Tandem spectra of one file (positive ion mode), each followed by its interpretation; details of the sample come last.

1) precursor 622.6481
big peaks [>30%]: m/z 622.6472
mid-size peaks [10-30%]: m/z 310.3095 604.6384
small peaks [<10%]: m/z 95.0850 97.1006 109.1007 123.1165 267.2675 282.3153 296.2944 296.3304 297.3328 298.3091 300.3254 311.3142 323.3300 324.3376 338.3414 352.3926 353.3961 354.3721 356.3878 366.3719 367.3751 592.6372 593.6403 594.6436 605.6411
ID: The ion is C41H84NO2+. Estimated probability 0.94. Observed at 66.5 min.
Peak assignments: m/z 622.6472 precursor; m/z 604.6384 C41H82NO+ (H2O lost); m/z 592.6372 C40H82NO+ (CH2O lost); m/z 366.3719 C24H48NO+; m/z 356.3878 C23H50NO+; m/z 354.3721 C23H48NO+; m/z 352.3926 C24H50N+; m/z 338.3414 C22H44NO+; m/z 323.3300 C22H43O+; m/z 310.3095 C20H40NO+; m/z 300.3254 C19H42NO+; m/z 298.3091 C19H40NO+; m/z 296.3304 C20H42N+; m/z 296.2944 C19H38NO+; m/z 282.3153 C19H40N+; m/z 267.2675 C18H35O+; m/z 123.1165 C9H15+; m/z 109.1007 C8H13+; m/z 97.1006 C7H13+; m/z 95.0850 C7H11+

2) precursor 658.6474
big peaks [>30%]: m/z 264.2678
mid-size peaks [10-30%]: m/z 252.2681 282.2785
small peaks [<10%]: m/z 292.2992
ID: ceramide; Cer 18:1;O2/26:1; C44H85NO3; [M+H-H2O]+. Observed at 66.6 min.
Peak assignments: m/z 292.2992 C20H38N+; m/z 282.2785 C18H36NO+; m/z 264.2678 C18H34N+; m/z 252.2681 C17H34N+

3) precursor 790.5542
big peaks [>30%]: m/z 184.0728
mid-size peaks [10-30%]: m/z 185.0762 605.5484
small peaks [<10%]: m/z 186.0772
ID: Likely formula C42H80NO10P ([M+H]+, ion C42H81NO10P+). Class: Glycerophospholipids. Estimated probability 0.93. Observed at 67.4 min.
Peak assignments: m/z 605.5484 C39H73O4+; m/z 184.0728 C5H15NO4P+

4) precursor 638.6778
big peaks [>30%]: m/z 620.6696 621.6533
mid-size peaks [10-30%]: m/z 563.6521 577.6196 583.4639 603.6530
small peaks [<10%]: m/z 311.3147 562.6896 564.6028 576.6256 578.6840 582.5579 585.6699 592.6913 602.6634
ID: The ion is C42H88NO2+. Estimated probability 0.95. Observed at 67.7 min.
Peak assignments: m/z 621.6533 C42H85O2+ (NH3 lost); m/z 620.6696 C42H86NO+ (H2O lost)

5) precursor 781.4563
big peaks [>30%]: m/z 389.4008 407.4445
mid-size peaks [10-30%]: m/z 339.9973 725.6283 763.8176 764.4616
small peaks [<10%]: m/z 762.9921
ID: Not annotated. Observed at 67.8 min.

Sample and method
Organism or sample type: Homo sapiens
Instrument: LTQ Orbitrap Velos
Sample metadata: extract: MPLEx chloroform phase (lipids); time: 24 h; method: lipidomics, positive mode, HSS T3 column, LTQ Orbitrap Velos; material: primary human microvascular endothelial cells; treatment: icMERS-CoV infection
Data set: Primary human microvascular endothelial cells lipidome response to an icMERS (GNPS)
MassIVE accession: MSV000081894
